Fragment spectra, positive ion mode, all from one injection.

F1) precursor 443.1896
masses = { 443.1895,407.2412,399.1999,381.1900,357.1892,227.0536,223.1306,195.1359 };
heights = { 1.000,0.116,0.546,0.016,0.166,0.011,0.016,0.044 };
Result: Ion C19H32NaO10+, likely [M+Na]+ of C19H32O10; structure open. Confidence 0.96. tR 10.4 min.
Peaks:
- 195.1359 C10H20NaO2+
- 357.1892 C16H30NaO7+ loss of C3H2O3
- 399.1999 C18H32NaO8+ loss of CO2
- 443.1895 C19H32NaO10+ (precursor)

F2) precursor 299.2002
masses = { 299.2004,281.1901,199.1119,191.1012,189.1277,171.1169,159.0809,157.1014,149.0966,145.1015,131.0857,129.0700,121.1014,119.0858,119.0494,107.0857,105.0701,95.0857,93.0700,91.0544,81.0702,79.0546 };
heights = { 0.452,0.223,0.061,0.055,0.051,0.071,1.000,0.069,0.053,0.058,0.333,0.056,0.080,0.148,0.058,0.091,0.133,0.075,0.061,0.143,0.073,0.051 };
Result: The ion is C20H27O2+. Confidence 1.00. tR 10.4 min.
Peaks:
- 79.0546 C6H7+
- 81.0702 C6H9+
- 91.0544 C7H7+
- 93.0700 C7H9+
- 95.0857 C7H11+
- 105.0701 C8H9+
- 107.0857 C8H11+
- 119.0494 C8H7O+
- 119.0858 C9H11+
- 121.1014 C9H13+
- 129.0700 C10H9+
- 131.0857 C10H11+
- 145.1015 C11H13+
- 149.0966 C10H13O+
- 157.1014 C12H13+
- 159.0809 C11H11O+
- 171.1169 C13H15+
- 189.1277 C13H17O+
- 199.1119 C14H15O+
- 281.1901 C20H25O+ loss of H2O
- 299.2004 C20H27O2+ (precursor)

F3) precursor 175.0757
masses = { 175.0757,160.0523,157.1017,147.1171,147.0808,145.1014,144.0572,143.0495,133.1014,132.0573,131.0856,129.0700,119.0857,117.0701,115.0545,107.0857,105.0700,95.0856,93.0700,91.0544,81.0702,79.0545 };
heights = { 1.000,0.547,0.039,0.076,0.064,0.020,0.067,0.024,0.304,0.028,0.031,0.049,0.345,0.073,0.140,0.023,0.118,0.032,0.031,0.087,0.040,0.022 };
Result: The ion is C11H11O2+. Confidence 1.00. tR 10.5 min.
Peaks:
- 91.0544 C7H7+ loss of C4H4O2
- 93.0700 C7H9+ loss of C4H2O2
- 105.0700 C8H9+ loss of C3H2O2
- 115.0545 C9H7+ loss of C2H4O2
- 117.0701 C9H9+ loss of C2H2O2
- 119.0857 C9H11+ loss of C2O2
- 129.0700 C10H9+ loss of CH2O2
- 131.0856 C10H11+ loss of CO2
- 143.0495 C10H7O+ loss of CH4O
- 144.0572 C10H8O+•
- 147.0808 C10H11O+ loss of CO
- 160.0523 C10H8O2+•
- 175.0757 C11H11O2+ (precursor)
Ranked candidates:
- Dehydrozingerone, COc1cc(C=CC(C)=O)ccc1O as [M+H-H2O]+, p=0.27
- 8-Methoxynaphthalene-1-ol, COc1cccc2cccc(O)c12 as [M+H]+, p=0.06
- other, p=0.67

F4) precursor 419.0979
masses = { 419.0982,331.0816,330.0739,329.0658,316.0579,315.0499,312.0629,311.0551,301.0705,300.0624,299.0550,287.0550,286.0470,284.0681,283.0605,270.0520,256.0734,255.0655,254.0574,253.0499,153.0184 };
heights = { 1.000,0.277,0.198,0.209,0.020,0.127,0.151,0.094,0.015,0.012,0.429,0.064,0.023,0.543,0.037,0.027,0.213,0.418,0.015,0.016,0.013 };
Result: The ion is C20H19O10+. Confidence 0.95. tR 10.5 min.
Peaks:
- 255.0655 C15H11O4+
- 256.0734 C15H12O4+•
- 283.0605 C16H11O5+
- 284.0681 C16H12O5+•
- 287.0550 C15H11O6+
- 299.0550 C16H11O6+
- 311.0551 C17H11O6+
- 312.0629 C17H12O6+•
- 315.0499 C16H11O7+
- 329.0658 C17H13O7+ loss of C3H6O3
- 330.0739 C17H14O7+•
- 331.0816 C17H15O7+ loss of C3H4O3
- 419.0982 C20H19O10+ (precursor)

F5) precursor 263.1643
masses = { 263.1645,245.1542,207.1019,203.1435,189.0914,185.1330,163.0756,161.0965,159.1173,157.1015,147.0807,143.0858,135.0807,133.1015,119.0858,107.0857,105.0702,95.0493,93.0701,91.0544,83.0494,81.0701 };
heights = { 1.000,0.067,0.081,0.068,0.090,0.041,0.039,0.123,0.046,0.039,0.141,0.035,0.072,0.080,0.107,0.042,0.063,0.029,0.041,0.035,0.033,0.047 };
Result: The ion is C16H23O3+. Confidence 1.00. tR 10.6 min.
Peaks:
- 81.0701 C6H9+
- 83.0494 C5H7O+
- 91.0544 C7H7+
- 93.0701 C7H9+
- 95.0493 C6H7O+
- 105.0702 C8H9+
- 107.0857 C8H11+
- 119.0858 C9H11+
- 133.1015 C10H13+
- 135.0807 C9H11O+
- 143.0858 C11H11+
- 147.0807 C10H11O+
- 157.1015 C12H13+
- 159.1173 C12H15+
- 161.0965 C11H13O+
- 163.0756 C10H11O2+
- 185.1330 C14H17+ loss of C2H6O3
- 189.0914 C12H13O2+ loss of C4H10O
- 203.1435 C14H19O+ loss of C2H4O2
- 207.1019 C12H15O3+ loss of C4H8
- 245.1542 C16H21O2+ loss of H2O
- 263.1645 C16H23O3+ (precursor)

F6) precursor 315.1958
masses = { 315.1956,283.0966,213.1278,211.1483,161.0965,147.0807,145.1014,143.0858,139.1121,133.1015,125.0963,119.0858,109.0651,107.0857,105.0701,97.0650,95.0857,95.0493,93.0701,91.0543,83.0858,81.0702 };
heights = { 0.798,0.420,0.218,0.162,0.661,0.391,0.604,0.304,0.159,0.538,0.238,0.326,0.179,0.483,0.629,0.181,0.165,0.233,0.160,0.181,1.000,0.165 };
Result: The ion is C20H27O3+. Confidence 1.00. tR 10.6 min.
Peaks:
- 81.0702 C6H9+
- 83.0858 C6H11+
- 91.0543 C7H7+
- 93.0701 C7H9+
- 95.0493 C6H7O+
- 95.0857 C7H11+
- 97.0650 C6H9O+
- 105.0701 C8H9+
- 107.0857 C8H11+
- 109.0651 C7H9O+
- 119.0858 C9H11+
- 125.0963 C8H13O+
- 133.1015 C10H13+
- 139.1121 C9H15O+
- 143.0858 C11H11+
- 145.1014 C11H13+
- 147.0807 C10H11O+
- 161.0965 C11H13O+
- 211.1483 C16H19+
- 213.1278 C15H17O+
- 315.1956 C20H27O3+ (precursor)

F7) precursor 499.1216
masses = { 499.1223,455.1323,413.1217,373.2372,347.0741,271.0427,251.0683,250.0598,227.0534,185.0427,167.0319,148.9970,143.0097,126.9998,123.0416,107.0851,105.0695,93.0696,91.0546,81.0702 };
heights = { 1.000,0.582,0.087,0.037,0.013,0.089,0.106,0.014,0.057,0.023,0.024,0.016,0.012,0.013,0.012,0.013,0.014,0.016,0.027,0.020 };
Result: Ion C23H24NaO11+, likely [M+Na]+ of C23H24O11; structure open. Confidence 0.97. tR 10.7 min.
Peaks:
- 91.0546 C7H7+
- 167.0319 C6H8NaO4+
- 227.0534 C8H12NaO6+
- 251.0683 C14H12NaO3+
- 271.0427 C9H12NaO8+
- 413.1217 C20H22NaO8+ loss of C3H2O3
- 455.1323 C22H24NaO9+ loss of CO2
- 499.1223 C23H24NaO11+ (precursor)
Ranked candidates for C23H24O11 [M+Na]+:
- O=C(O)CC(=O)OCC1OC(Oc2ccccc2COC(=O)c2ccccc2)C(O)C(O)C1O (in silico), p=0.20
- other, p=0.80

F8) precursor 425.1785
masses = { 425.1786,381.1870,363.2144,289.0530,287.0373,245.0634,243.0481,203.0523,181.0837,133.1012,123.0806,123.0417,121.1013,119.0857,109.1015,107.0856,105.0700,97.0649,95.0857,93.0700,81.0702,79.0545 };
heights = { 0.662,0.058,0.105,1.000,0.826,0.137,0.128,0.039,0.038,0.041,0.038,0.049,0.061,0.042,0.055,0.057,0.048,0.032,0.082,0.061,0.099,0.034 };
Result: Ion C19H30NaO9+, likely [M+Na]+ of C19H30O9; structure open. Confidence 0.93. tR 10.8 min.
Peaks:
- 81.0702 C6H9+
- 93.0700 C7H9+
- 95.0857 C7H11+
- 105.0700 C8H9+
- 107.0856 C8H11+
- 109.1015 C8H13+
- 119.0857 C9H11+
- 121.1013 C9H13+
- 123.0417 C5H8NaO2+
- 133.1012 C10H13+
- 243.0481 C8H12NaO7+
- 245.0634 C8H14NaO7+
- 287.0373 C9H12NaO9+
- 289.0530 C9H14NaO9+
- 425.1786 C19H30NaO9+ (precursor)
Ranked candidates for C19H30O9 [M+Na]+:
- C=CC(C)(CCC=C(C)C)OC1OC(COC(=O)CC(=O)O)C(O)C(O)C1O, p=0.49
- CC(C)=CCCC(C)=CCOC1OC(COC(=O)CC(=O)O)C(O)C(O)C1O, p=0.18
- other, p=0.33

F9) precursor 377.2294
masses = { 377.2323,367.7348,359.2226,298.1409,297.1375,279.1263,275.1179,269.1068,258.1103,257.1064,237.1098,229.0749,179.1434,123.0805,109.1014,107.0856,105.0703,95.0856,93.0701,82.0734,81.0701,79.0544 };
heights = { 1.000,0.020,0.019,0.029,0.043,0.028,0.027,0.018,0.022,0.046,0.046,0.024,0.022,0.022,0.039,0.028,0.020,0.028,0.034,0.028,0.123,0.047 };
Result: Ion C20H34NaO5+, likely [M+Na]+ of C20H34O5; structure open. Confidence 0.95. tR 10.8 min.
Peaks:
- 79.0544 C6H7+
- 81.0701 C6H9+
- 93.0701 C7H9+
- 95.0856 C7H11+
- 105.0703 C8H9+
- 107.0856 C8H11+
- 109.1014 C8H13+
- 123.0805 C8H11O+
- 179.1434 C12H19O+
- 237.1098 C11H18NaO4+
- 377.2323 C20H34NaO5+ (precursor)

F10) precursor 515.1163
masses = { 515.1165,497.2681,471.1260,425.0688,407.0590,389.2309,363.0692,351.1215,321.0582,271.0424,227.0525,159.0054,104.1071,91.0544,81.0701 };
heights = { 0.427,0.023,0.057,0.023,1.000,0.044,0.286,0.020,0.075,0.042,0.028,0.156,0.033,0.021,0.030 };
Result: Ion C23H24NaO12+, likely [M+Na]+ of C23H24O12; structure open. Confidence 0.91. tR 10.9 min.
Peaks:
- 159.0054 C7H4NaO3+
- 271.0424 C9H12NaO8+
- 321.0582 C13H14NaO8+
- 363.0692 C15H16NaO9+
- 407.0590 C16H16NaO11+
- 471.1260 C22H24NaO10+ loss of CO2
- 515.1165 C23H24NaO12+ (precursor)

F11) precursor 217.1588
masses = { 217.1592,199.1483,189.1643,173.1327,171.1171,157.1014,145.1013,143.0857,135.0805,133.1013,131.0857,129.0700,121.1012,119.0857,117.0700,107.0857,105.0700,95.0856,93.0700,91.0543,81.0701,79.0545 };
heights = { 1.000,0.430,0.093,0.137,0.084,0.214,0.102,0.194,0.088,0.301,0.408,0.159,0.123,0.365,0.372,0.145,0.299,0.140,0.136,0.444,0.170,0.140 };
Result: The ion is C15H21O+. Confidence 1.00. tR 10.9 min.
Peaks:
- 79.0545 C6H7+
- 81.0701 C6H9+
- 91.0543 C7H7+
- 93.0700 C7H9+
- 95.0856 C7H11+
- 105.0700 C8H9+
- 107.0857 C8H11+
- 117.0700 C9H9+
- 119.0857 C9H11+ loss of C6H10O
- 121.1012 C9H13+ loss of C6H8O
- 129.0700 C10H9+ loss of C5H12O
- 131.0857 C10H11+ loss of C5H10O
- 133.1013 C10H13+ loss of C5H8O
- 135.0805 C9H11O+ loss of C6H10
- 143.0857 C11H11+ loss of C4H10O
- 145.1013 C11H13+ loss of C4H8O
- 157.1014 C12H13+ loss of C3H8O
- 171.1171 C13H15+ loss of C2H6O
- 173.1327 C13H17+ loss of C2H4O
- 189.1643 C14H21+ loss of CO
- 199.1483 C15H19+ loss of H2O
- 217.1592 C15H21O+ (precursor)

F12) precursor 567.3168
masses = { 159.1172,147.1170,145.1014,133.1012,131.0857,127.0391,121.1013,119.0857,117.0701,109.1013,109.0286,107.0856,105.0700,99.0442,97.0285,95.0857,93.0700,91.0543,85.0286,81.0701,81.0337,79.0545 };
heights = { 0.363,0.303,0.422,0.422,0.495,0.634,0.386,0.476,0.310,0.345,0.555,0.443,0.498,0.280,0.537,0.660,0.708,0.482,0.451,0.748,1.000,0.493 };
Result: The ion is C30H47O10+. Confidence 0.98. tR 11.0 min.
Peaks:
- 79.0545 C6H7+
- 81.0337 C5H5O+
- 81.0701 C6H9+
- 85.0286 C4H5O2+
- 91.0543 C7H7+
- 93.0700 C7H9+
- 95.0857 C7H11+
- 97.0285 C5H5O2+
- 99.0442 C5H7O2+
- 105.0700 C8H9+
- 107.0856 C8H11+
- 109.0286 C6H5O2+
- 109.1013 C8H13+
- 117.0701 C9H9+
- 119.0857 C9H11+
- 121.1013 C9H13+
- 127.0391 C6H7O3+
- 131.0857 C10H11+
- 133.1012 C10H13+
- 145.1014 C11H13+
- 147.1170 C11H15+
- 159.1172 C12H15+

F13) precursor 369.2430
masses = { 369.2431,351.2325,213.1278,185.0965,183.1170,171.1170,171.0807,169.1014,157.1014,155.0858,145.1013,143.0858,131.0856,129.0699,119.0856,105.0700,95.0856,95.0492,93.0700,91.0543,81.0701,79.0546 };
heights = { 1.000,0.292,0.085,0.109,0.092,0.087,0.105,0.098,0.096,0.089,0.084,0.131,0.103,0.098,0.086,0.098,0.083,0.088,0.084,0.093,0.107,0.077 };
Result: The ion is C24H33O3+. Confidence 0.99. tR 11.0 min.
Peaks:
- 79.0546 C6H7+
- 81.0701 C6H9+
- 91.0543 C7H7+
- 93.0700 C7H9+
- 95.0492 C6H7O+
- 95.0856 C7H11+
- 105.0700 C8H9+
- 119.0856 C9H11+
- 129.0699 C10H9+
- 131.0856 C10H11+
- 143.0858 C11H11+
- 145.1013 C11H13+
- 155.0858 C12H11+
- 157.1014 C12H13+
- 169.1014 C13H13+
- 171.0807 C12H11O+
- 171.1170 C13H15+
- 183.1170 C14H15+
- 185.0965 C13H13O+
- 213.1278 C15H17O+
- 351.2325 C24H31O2+ loss of H2O
- 369.2431 C24H33O3+ (precursor)

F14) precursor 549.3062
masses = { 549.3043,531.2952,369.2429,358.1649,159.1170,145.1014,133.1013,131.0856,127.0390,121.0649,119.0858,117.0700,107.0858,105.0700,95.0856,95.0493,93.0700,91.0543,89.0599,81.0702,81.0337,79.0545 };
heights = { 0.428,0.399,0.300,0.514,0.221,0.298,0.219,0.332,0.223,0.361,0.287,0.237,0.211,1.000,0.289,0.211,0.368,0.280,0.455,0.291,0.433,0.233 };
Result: The ion is C30H45O9+. Confidence 0.96. tR 11.0 min.
Peaks:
- 79.0545 C6H7+
- 81.0337 C5H5O+
- 81.0702 C6H9+
- 89.0599 C4H9O2+
- 91.0543 C7H7+
- 93.0700 C7H9+
- 95.0493 C6H7O+
- 95.0856 C7H11+
- 105.0700 C8H9+
- 107.0858 C8H11+
- 117.0700 C9H9+
- 119.0858 C9H11+
- 121.0649 C8H9O+
- 127.0390 C6H7O3+
- 131.0856 C10H11+
- 133.1013 C10H13+
- 145.1014 C11H13+
- 159.1170 C12H15+
- 369.2429 C24H33O3+
- 531.2952 C30H43O8+ loss of H2O
- 549.3043 C30H45O9+ (precursor)

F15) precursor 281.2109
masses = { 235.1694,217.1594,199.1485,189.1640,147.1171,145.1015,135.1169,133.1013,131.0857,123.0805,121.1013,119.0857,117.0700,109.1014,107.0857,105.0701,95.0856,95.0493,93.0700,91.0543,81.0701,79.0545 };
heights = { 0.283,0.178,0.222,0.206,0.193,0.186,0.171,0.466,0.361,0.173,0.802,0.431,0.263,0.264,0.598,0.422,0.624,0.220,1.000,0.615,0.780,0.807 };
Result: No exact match. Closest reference: ilicic acid, C=C(C(=O)O)C1CCC2(C)CCCC(C)(O)C2C1 ([M+H]+ 253.1798), shifted by +28.0313 (+C2H4). 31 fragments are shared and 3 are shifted. That gives C17H28O3 ([M+H]+). Treat the relationship as a lead only. tR 11.0 min.
Peaks:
- 79.0545 C6H7+
- 81.0701 C6H9+
- 91.0543 C7H7+
- 93.0700 C7H9+
- 95.0856 C7H11+
- 105.0701 C8H9+
- 107.0857 C8H11+
- 109.1014 C8H13+
- 117.0700 C9H9+
- 119.0857 C9H11+
- 121.1013 C9H13+
- 123.0805 C8H11O+
- 131.0857 C10H11+
- 133.1013 C10H13+
- 135.1169 C10H15+
- 145.1015 C11H13+
- 147.1171 C11H15+
- 189.1640 C14H21+ loss of C3H8O3
- 199.1485 C15H19+ loss of C2H10O3
- 217.1594 C15H21O+ loss of C2H8O2
- 235.1694 C15H23O2+ loss of C2H6O

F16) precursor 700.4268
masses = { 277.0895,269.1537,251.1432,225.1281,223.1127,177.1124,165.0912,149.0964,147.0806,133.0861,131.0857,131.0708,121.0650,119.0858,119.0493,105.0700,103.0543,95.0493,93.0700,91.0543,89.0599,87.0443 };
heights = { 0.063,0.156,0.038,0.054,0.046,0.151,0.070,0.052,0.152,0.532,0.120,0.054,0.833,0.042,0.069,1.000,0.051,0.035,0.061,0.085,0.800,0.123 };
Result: Ion C36H62NO12+, likely [M+NH4]+ of C36H58O12; structure open. Confidence 0.96. tR 11.2 min.
Peaks:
- 87.0443 C4H7O2+
- 89.0599 C4H9O2+
- 91.0543 C7H7+
- 93.0700 C7H9+
- 103.0543 C8H7+
- 105.0700 C8H9+
- 119.0493 C8H7O+
- 119.0858 C9H11+
- 121.0650 C8H9O+
- 131.0708 C6H11O3+
- 131.0857 C10H11+
- 133.0861 C6H13O3+
- 147.0806 C10H11O+
- 149.0964 C10H13O+
- 165.0912 C10H13O2+
- 177.1124 C8H17O4+
- 223.1127 C16H15O+
- 225.1281 C16H17O+
- 269.1537 C18H21O2+

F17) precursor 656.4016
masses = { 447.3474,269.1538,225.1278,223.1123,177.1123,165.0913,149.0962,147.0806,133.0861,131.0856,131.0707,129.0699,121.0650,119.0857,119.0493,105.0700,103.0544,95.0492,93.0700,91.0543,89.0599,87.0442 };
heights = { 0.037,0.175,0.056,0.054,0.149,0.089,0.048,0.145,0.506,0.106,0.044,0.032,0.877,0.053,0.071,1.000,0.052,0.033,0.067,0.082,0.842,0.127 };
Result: Ion C34H58NO11+, likely [M+NH4]+ of C34H54O11; structure open. Confidence 0.97. tR 11.2 min.
Peaks:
- 87.0442 C4H7O2+
- 89.0599 C4H9O2+
- 91.0543 C7H7+
- 93.0700 C7H9+
- 103.0544 C8H7+
- 105.0700 C8H9+
- 119.0493 C8H7O+
- 119.0857 C9H11+
- 121.0650 C8H9O+
- 131.0707 C6H11O3+
- 131.0856 C10H11+
- 133.0861 C6H13O3+
- 147.0806 C10H11O+
- 149.0962 C10H13O+
- 165.0913 C10H13O2+
- 177.1123 C8H17O4+
- 223.1123 C16H15O+
- 225.1278 C16H17O+
- 269.1538 C18H21O2+
Ranked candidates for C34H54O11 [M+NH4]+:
- CC(c1ccccc1)c1ccc(OCCOCCOCCOCCOCCOCCOCCOCCOCCOCCO)cc1 (in silico), p=0.08
- CC(c1ccccc1)c1ccccc1OCCOCCOCCOCCOCCOCCOCCOCCOCCOCCO (in silico), p=0.03
- other, p=0.89

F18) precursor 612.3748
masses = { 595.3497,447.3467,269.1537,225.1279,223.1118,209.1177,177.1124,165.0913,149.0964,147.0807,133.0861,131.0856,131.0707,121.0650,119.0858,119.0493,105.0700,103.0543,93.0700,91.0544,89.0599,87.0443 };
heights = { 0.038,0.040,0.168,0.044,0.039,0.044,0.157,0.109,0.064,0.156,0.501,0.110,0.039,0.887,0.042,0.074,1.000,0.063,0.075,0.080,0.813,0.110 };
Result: Ion C32H54NO10+, likely [M+NH4]+ of C32H50O10; structure open. Confidence 0.90. tR 11.2 min.
Peaks:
- 87.0443 C4H7O2+
- 89.0599 C4H9O2+
- 91.0544 C7H7+
- 93.0700 C7H9+
- 103.0543 C8H7+
- 105.0700 C8H9+
- 119.0493 C8H7O+
- 119.0858 C9H11+
- 121.0650 C8H9O+
- 131.0856 C10H11+
- 133.0861 C6H13O3+
- 147.0807 C10H11O+
- 149.0964 C10H13O+
- 165.0913 C10H13O2+
- 177.1124 C8H17O4+
- 209.1177 C12H17O3+
- 225.1279 C16H17O+
- 269.1537 C18H21O2+
- 447.3467 C28H47O4+
Ranked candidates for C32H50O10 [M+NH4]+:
- CC(c1ccccc1)c1ccc(OCCOCCOCCOCCOCCOCCOCCOCCOCCO)cc1 (in silico), p=0.09
- OCCOCCOCCOCCOCCOCCOCCOCCOCCOc1ccccc1CCc1ccccc1 (in silico), p=0.03
- other, p=0.88

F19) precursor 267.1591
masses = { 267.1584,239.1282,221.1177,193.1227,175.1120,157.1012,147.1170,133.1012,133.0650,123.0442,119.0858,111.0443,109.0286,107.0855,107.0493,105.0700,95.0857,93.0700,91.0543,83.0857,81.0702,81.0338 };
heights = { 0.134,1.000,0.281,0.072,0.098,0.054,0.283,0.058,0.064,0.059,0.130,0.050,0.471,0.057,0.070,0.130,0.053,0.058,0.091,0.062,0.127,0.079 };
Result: Ion C15H23O4+, likely [M+H]+ of C15H22O4; structure open. Class: Fatty Acyls. Confidence 0.99. tR 11.2 min.
Peaks:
- 81.0338 C5H5O+
- 81.0702 C6H9+
- 83.0857 C6H11+
- 91.0543 C7H7+
- 93.0700 C7H9+
- 95.0857 C7H11+
- 105.0700 C8H9+
- 107.0493 C7H7O+
- 107.0855 C8H11+
- 109.0286 C6H5O2+
- 111.0443 C6H7O2+
- 119.0858 C9H11+
- 123.0442 C7H7O2+
- 133.0650 C9H9O+
- 133.1012 C10H13+
- 147.1170 C11H15+
- 157.1012 C12H13+
- 175.1120 C12H15O+ loss of C3H8O3
- 193.1227 C12H17O2+ loss of C3H6O2
- 221.1177 C13H17O3+ loss of C2H6O
- 239.1282 C13H19O4+ loss of C2H4
- 267.1584 C15H23O4+ (precursor)
Ranked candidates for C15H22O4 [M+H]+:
- CCOC(=O)CCCCCCCc1ccc(C=O)o1 (in silico), p=0.15
- other, p=0.85

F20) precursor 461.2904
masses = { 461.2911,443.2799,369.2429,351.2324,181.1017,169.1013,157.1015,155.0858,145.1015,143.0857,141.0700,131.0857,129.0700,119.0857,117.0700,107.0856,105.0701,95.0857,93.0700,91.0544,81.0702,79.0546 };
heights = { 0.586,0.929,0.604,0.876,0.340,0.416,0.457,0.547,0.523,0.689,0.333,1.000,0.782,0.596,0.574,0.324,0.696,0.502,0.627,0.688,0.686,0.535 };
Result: Ion formula probably C27H41O6+. Confidence 0.78. tR 11.3 min.
Peaks:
- 79.0546 C6H7+
- 81.0702 C6H9+
- 91.0544 C7H7+
- 93.0700 C7H9+
- 95.0857 C7H11+
- 105.0701 C8H9+
- 107.0856 C8H11+
- 117.0700 C9H9+
- 119.0857 C9H11+
- 129.0700 C10H9+
- 131.0857 C10H11+
- 141.0700 C11H9+
- 143.0857 C11H11+
- 145.1015 C11H13+
- 155.0858 C12H11+
- 157.1015 C12H13+
- 169.1013 C13H13+
- 181.1017 C14H13+
- 351.2324 C24H31O2+
- 369.2429 C24H33O3+ loss of C3H8O3
- 443.2799 C27H39O5+ loss of H2O
- 461.2911 C27H41O6+ (precursor)

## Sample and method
Study organism: Solanum lycopersicum
Mass spectrometer: Q Exactive
Material: soil
Method: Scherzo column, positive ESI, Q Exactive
Extract: methanol-water (1:1)
Study: Tomato Endophyte Positive Mode
